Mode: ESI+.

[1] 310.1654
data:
  93.070: 393  # C7H9+
  98.060: 144  # C5H8NO+
  121.101: 535
  128.071: 809  # C6H10NO2+
  131.086: 188  # C10H11+
  144.066: 507  # C6H10NO3+
  149.096: 999  # C10H13O+
  156.066: 438  # C7H10NO3+
  236.128: 160  # C13H18NO3+ (C3H6O2 lost)
  292.155: 244  # C16H22NO4+ (H2O lost)
Annotation: Composition C16H24NO5+; not identified further. (p = 1.00). Observed at 6.6 min.

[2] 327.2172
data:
  81.070: 632  # C6H9+
  85.065: 400  # C5H9O+
  93.070: 495  # C7H9+
  97.065: 612  # C6H9O+
  109.065: 372  # C7H9O+
  151.112: 510  # C10H15O+
  169.123: 555  # C10H17O2+
  205.123: 420
  291.196: 831  # C18H27O3+ (2 H2O lost)
  309.206: 999  # C18H29O4+ (H2O lost)
Annotation: Composition C18H31O5+; not identified further. (p = 1.00). Observed at 6.6 min.

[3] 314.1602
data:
  75.044: 115  # C3H7O2+
  84.045: 246  # C4H6NO+
  93.070: 642  # C7H9+
  102.055: 158  # C4H8NO2+
  111.081: 96  # C7H11O+
  121.101: 396
  130.050: 389  # C5H8NO3+
  148.061: 999  # C5H10NO4+ from *NC(CCC(=O)O)C(=O)O
  149.096: 53  # C10H13O+
  314.161: 145  # C15H24NO6+ (precursor)
Annotation: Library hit: CC(=CCNC(CCC(=O)O)C(=O)O)CCC=C(C)C(=O)O; C15H23NO6; [M+H]+. Observed at 6.6 min.

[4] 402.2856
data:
  81.070: 22
  93.070: 47  # C7H9+
  95.086: 22
  107.086: 25
  109.101: 62  # C8H13+
  119.086: 80  # C9H11+
  121.101: 30
  125.096: 283  # C8H13O+
  137.096: 376
  155.107: 999  # C9H15O2+
Annotation: Composition C21H40NO6+; not identified further. (p = 0.96). Observed at 6.6 min.

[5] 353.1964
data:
  97.029: 101  # C5H5O2+
  115.039: 70  # C5H7O3+
  133.065: 196  # C9H9O+
  203.107: 807  # C13H15O2+
  231.102: 76
  259.170: 95  # C17H23O2+ (C2H6O4 lost)
  271.170: 999  # C18H23O2+ (CH6O4 lost)
  305.175: 80  # C18H25O4+ (CH4O2 lost)
  317.175: 380  # C19H25O4+ (2 H2O lost)
  335.186: 191  # C19H27O5+ (H2O lost)
Annotation: Ion C19H29O6+, likely [M+H]+ of C19H28O6; structure open. (p = 0.83). Observed at 6.6 min.

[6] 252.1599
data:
  86.060: 180  # C4H8NO+
  93.070: 46  # C7H9+
  98.060: 999  # C5H8NO+
  121.101: 64
  124.076: 96  # C7H10NO+
  137.096: 189
  149.096: 203  # C10H13O+
  222.149: 65  # C13H20NO2+ (CH2O lost)
  234.149: 458  # C14H20NO2+ (H2O lost)
  252.159: 111  # C14H22NO3+ (precursor)
Annotation: Composition C14H22NO3+; not identified further. (p = 1.00). Observed at 6.6 min.

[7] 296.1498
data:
  84.045: 286  # C4H6NO+
  93.070: 380  # C7H9+
  114.055: 263  # C5H8NO2+
  121.101: 454
  130.050: 369  # C5H8NO3+
  131.086: 167  # C10H11+
  137.096: 255
  142.050: 324  # C6H8NO3+
  149.096: 999  # C10H13O+
  278.139: 282  # C15H20NO4+ (H2O lost)
Annotation: Composition C15H22NO5+; not identified further. (p = 1.00). Observed at 6.6 min.

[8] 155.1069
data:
  81.070: 595  # C6H9+ (C3H6O2 lost)
  91.054: 310  # C7H7+ (C2H8O2 lost)
  93.070: 542  # C7H9+ (C2H6O2 lost)
  95.049: 260  # C6H7O+ (C3H8O lost)
  95.086: 327  # C7H11+ (C2H4O2 lost)
  107.086: 472  # C8H11+ (CH4O2 lost)
  109.101: 999  # C8H13+ (CH2O2 lost)
  119.086: 737  # C9H11+ (2 H2O lost)
  125.096: 964  # C8H13O+ (CH2O lost)
  137.096: 884
Annotation: Composition C9H15O2+; not identified further. (p = 1.00). Observed at 6.6 min.

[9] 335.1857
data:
  97.029: 101  # C5H5O2+
  115.039: 94  # C5H7O3+
  133.065: 220  # C9H9O+
  161.096: 67  # C11H13O+
  203.107: 865  # C13H15O2+
  231.102: 97  # C14H15O3+
  259.170: 71  # C17H23O2+ (C2H4O3 lost)
  271.169: 999  # C18H23O2+ (CH2O2 + H2O lost)
  317.175: 299  # C19H25O4+ (H2O lost)
  335.185: 170  # C19H27O5+ (precursor)
Annotation: Composition C19H27O5+; not identified further. (p = 0.99). Observed at 6.7 min.

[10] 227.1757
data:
  81.070: 38
  83.086: 39
  90.977: 220
  100.112: 999  # C6H14N+
  107.085: 37
  123.080: 27
  133.102: 40  # C10H13+ (C2H10N2O2 lost)
  137.096: 29
  209.165: 356  # C12H21N2O+ (H2O lost)
  227.176: 497  # C12H23N2O2+ (precursor)
Annotation: Composition C12H23N2O2+; not identified further. (p = 1.00). Observed at 6.6 min.

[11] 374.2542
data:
  81.070: 30
  93.070: 71  # C7H9+
  107.086: 39
  109.101: 86  # C8H13+
  119.086: 79  # C9H11+
  121.101: 48
  125.096: 293  # C8H13O+
  137.096: 433
  155.107: 999  # C9H15O2+
  167.107: 27
Annotation: Ion C19H36NO6+, likely [M+NH4]+ of C19H32O6; structure open. (p = 0.98). Observed at 6.7 min.

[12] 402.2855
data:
  93.070: 50  # C7H9+
  95.086: 21
  107.086: 33
  109.101: 67  # C8H13+
  119.086: 74  # C9H11+
  121.101: 26
  125.096: 284  # C8H13O+
  137.096: 396
  155.107: 999  # C9H15O2+
Annotation: Composition C21H40NO6+; not identified further. (p = 0.96). Observed at 6.7 min.

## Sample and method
Instrument: Q Exactive
Run details: material: 7'-COOH-L-NGG; method: Q Exactive; run type: standard
Project: 220420 PcuspJA EnvMetabOrbi
Accession: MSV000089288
